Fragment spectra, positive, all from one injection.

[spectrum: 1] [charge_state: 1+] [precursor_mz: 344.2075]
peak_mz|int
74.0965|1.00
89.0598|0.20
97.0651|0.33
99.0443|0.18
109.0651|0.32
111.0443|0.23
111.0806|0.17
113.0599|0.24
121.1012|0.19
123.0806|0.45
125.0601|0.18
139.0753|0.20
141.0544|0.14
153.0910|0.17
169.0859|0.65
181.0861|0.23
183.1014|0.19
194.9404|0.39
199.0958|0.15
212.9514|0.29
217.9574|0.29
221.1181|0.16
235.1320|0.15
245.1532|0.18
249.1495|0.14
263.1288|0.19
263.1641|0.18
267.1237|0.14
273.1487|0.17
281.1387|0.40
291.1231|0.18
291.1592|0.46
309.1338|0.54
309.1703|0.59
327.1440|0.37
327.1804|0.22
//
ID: The ion is C17H30NO6+. Estimated probability 0.96. RT 4.7 min.
Peak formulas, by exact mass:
  327.1804 = C17H27O6+
  309.1703 = C17H25O5+
  291.1592 = C17H23O4+
  281.1387 = C15H21O5+
  273.1487 = C17H21O3+
  267.1237 = C14H19O5+
  263.1641 = C16H23O3+
  263.1288 = C15H19O4+
  249.1495 = C15H21O3+
  245.1532 = C16H21O2+
  235.1320 = C14H19O3+
  199.0958 = C10H15O4+
  183.1014 = C10H15O3+
  181.0861 = C10H13O3+
  169.0859 = C9H13O3+
  153.0910 = C9H13O2+
  141.0544 = C7H9O3+
  139.0753 = C8H11O2+
  125.0601 = C7H9O2+
  123.0806 = C8H11O+
  121.1012 = C9H13+
  113.0599 = C6H9O2+
  111.0806 = C7H11O+
  111.0443 = C6H7O2+
  109.0651 = C7H9O+
  99.0443 = C5H7O2+
  97.0651 = C6H9O+
  89.0598 = C4H9O2+

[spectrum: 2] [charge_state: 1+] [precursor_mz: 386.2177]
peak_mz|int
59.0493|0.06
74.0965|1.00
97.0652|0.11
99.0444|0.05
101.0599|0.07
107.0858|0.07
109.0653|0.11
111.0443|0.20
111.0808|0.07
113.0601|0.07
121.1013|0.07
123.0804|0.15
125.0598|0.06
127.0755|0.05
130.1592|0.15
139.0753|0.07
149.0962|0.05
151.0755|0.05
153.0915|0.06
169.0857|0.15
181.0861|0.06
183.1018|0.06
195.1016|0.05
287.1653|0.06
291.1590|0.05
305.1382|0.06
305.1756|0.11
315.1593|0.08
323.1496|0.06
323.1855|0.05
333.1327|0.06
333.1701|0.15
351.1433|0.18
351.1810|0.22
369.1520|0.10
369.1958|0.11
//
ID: The ion is C19H32NO7+. Estimated probability 0.97. RT 4.7 min.
Peak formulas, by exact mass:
  351.1810 = C19H27O6+
  333.1701 = C19H25O5+
  323.1855 = C18H27O5+
  323.1496 = C17H23O6+
  315.1593 = C19H23O4+
  305.1756 = C18H25O4+
  305.1382 = C17H21O5+
  291.1590 = C17H23O4+
  287.1653 = C18H23O3+
  195.1016 = C11H15O3+
  183.1018 = C10H15O3+
  181.0861 = C10H13O3+
  169.0857 = C9H13O3+
  153.0915 = C9H13O2+
  151.0755 = C9H11O2+
  149.0962 = C10H13O+
  139.0753 = C8H11O2+
  127.0755 = C7H11O2+
  125.0598 = C7H9O2+
  123.0804 = C8H11O+
  121.1013 = C9H13+
  113.0601 = C6H9O2+
  111.0808 = C7H11O+
  111.0443 = C6H7O2+
  109.0653 = C7H9O+
  107.0858 = C8H11+
  101.0599 = C5H9O2+
  99.0444 = C5H7O2+
  97.0652 = C6H9O+
  59.0493 = C3H7O+

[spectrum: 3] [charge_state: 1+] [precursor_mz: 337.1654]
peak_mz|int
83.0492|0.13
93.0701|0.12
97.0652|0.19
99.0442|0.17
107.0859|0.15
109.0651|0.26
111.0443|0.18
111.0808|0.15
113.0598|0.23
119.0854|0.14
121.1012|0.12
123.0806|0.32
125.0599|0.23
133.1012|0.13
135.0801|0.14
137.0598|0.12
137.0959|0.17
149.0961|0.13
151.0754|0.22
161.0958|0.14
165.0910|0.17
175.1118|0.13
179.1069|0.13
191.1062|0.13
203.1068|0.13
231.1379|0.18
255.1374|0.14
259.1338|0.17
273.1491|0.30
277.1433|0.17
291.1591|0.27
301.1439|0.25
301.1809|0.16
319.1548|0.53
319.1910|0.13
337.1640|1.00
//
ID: The ion is C18H25O6+. Estimated probability 0.99. RT 4.7 min.
Peak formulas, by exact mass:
  337.1640 = C18H25O6+ (precursor)
  319.1548 = C18H23O5+
  301.1439 = C18H21O4+
  291.1591 = C17H23O4+
  277.1433 = C16H21O4+
  273.1491 = C17H21O3+
  259.1338 = C16H19O3+
  255.1374 = C17H19O2+
  231.1379 = C15H19O2+
  203.1068 = C13H15O2+
  191.1062 = C12H15O2+
  179.1069 = C11H15O2+
  175.1118 = C12H15O+
  165.0910 = C10H13O2+
  161.0958 = C11H13O+
  151.0754 = C9H11O2+
  149.0961 = C10H13O+
  137.0959 = C9H13O+
  137.0598 = C8H9O2+
  135.0801 = C9H11O+
  133.1012 = C10H13+
  125.0599 = C7H9O2+
  123.0806 = C8H11O+
  121.1012 = C9H13+
  119.0854 = C9H11+
  113.0598 = C6H9O2+
  111.0808 = C7H11O+
  111.0443 = C6H7O2+
  109.0651 = C7H9O+
  107.0859 = C8H11+
  99.0442 = C5H7O2+
  97.0652 = C6H9O+
  93.0701 = C7H9+
  83.0492 = C5H7O+

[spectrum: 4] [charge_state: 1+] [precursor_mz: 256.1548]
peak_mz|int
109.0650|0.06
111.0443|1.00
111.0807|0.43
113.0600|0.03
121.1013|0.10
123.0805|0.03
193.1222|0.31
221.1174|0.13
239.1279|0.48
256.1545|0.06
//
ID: The ion is C13H22NO4+. Estimated probability 1.00. RT 4.7 min.
Peak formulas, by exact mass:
  256.1545 = C13H22NO4+ (precursor)
  239.1279 = C13H19O4+
  221.1174 = C13H17O3+
  193.1222 = C12H17O2+
  121.1013 = C9H13+
  111.0807 = C7H11O+
  111.0443 = C6H7O2+
  109.0650 = C7H9O+

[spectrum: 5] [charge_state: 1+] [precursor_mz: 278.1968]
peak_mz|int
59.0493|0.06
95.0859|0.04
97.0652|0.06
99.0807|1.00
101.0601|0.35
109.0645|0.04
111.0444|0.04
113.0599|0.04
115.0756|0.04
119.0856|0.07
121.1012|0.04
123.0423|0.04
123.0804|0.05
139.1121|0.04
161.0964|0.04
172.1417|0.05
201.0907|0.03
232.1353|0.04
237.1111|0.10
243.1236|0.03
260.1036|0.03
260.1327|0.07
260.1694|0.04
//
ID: C13H28NO5+; most likely C13H24O5 as [M+NH4]+. No structure assigned. Estimated probability 0.91. RT 4.7 min.
Peak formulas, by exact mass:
  139.1121 = C9H15O+
  123.0804 = C8H11O+
  119.0856 = C9H11+
  115.0756 = C6H11O2+
  113.0599 = C6H9O2+
  111.0444 = C6H7O2+
  101.0601 = C5H9O2+
  99.0807 = C6H11O+
  97.0652 = C6H9O+
  59.0493 = C3H7O+

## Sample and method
Study organism: Cyanobacteria
Mass spectrometer: Q Exactive
Preparation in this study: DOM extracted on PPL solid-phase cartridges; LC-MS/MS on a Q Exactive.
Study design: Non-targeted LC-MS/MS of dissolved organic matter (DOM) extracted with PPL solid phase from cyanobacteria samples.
Extract: PPL solid phase extraction
Material: dissolved organic matter PPL extract
Title: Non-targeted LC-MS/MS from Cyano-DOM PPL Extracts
